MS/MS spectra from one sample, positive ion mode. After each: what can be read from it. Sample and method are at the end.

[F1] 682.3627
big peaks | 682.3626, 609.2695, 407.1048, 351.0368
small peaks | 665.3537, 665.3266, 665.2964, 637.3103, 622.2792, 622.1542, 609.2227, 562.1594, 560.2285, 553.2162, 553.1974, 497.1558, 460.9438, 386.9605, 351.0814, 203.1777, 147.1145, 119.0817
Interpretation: Unknown. It comes off at 202 s.

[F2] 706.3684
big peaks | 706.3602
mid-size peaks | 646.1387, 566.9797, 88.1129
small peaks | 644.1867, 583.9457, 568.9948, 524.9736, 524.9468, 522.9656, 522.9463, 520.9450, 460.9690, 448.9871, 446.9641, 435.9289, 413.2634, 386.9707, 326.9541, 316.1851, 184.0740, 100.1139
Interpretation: No confident match or formula. It comes off at 243 s.

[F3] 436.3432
big peaks | 436.3424 [C26H46NO4+ (precursor)], 391.2842 [C24H39O4+ loss of C2H7N], 149.0229 [C8H5O3+]
mid-size peaks | 167.0336 [C8H7O4+]
small peaks | 419.3154, 389.9565, 387.9707, 376.2148, 376.0136, 353.2552, 335.1758, 332.0284, 329.9615, 328.9513, 316.0007, 313.9425, 279.1566, 261.1476, 113.1335 [C8H17+], 88.1121, 71.0874, 57.0699
Interpretation: C26H46NO4+; most likely C26H42O4 as [M+NH4]+. No structure assigned. Class: Benzene and substituted derivatives. Confidence 0.94. It comes off at 255 s.

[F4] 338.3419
big peaks | 338.3425 [C22H44NO+ (precursor)]
mid-size peaks | 321.3157 [C22H41O+ loss of NH3], 303.3045 [C22H39+ loss of H2O + NH3]
small peaks | 282.2801 [C18H36NO+ loss of C4H8], 268.2637 [C17H34NO+ loss of C5H10], 177.1633 [C13H21+ loss of C9H23NO], 163.1481 [C12H19+ loss of C10H25NO], 149.1327 [C11H17+ loss of C11H27NO], 135.1171 [C10H15+], 128.1078 [C7H14NO+], 121.1013 [C9H13+], 114.0918 [C6H12NO+], 111.1174 [C8H15+], 109.1014 [C8H13+], 97.1015 [C7H13+], 95.0863 [C7H11+], 83.0869, 81.0712 [C6H9+], 71.0876, 69.0716, 57.0729, 55.0569
Interpretation: Ion formula C22H44NO+; adduct and structure open. Class: Fatty Acyls. Confidence 1.00. It comes off at 272 s.

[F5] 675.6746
big peaks | 675.6774 [C44H87N2O2+ (precursor)], 338.3420 [C22H44NO+]
mid-size peaks | 321.3165 [C22H41O+]
small peaks | 596.9800, 303.3081, 191.1775, 186.0745, 185.0729, 184.0739, 149.1357, 139.1490
Interpretation: Ion formula C44H87N2O2+; adduct and structure open. Class: Fatty Acyls. Confidence 0.98. It comes off at 273 s.

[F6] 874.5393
big peaks | 597.4857
mid-size peaks | 857.5154 [C45H78O13P+ loss of NH3]
small peaks | 816.5733, 712.6457, 712.6099, 689.6434, 689.6248, 575.4874, 313.2763 [C19H37O3+], 259.1726, 254.1990, 254.1401
Interpretation: Level 3: PI 36:5 | C45H77O13P | [M+NH4]+. It comes off at 286 s.

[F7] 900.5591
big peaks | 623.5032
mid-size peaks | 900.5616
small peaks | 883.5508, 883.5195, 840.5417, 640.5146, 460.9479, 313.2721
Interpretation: Fragments are those of a phosphatidylinositol. Mass fits PI 38:6, C47H79O13P, as [M+NH4]+. It comes off at 304 s.

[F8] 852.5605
big peaks | 575.5020 [C37H67O4+]
mid-size peaks | 852.5571 [C43H83NO13P+ (precursor)], 835.5327 [C43H80O13P+ loss of NH3]
Interpretation: C43H83NO13P+; most likely C43H79O13P as [M+NH4]+. No structure assigned. Class: Glycerophospholipids. Confidence 0.97. It comes off at 306 s.

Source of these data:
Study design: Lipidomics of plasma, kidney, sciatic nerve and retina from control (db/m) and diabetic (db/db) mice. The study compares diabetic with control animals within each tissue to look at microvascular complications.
Run type: pooled QC
Study: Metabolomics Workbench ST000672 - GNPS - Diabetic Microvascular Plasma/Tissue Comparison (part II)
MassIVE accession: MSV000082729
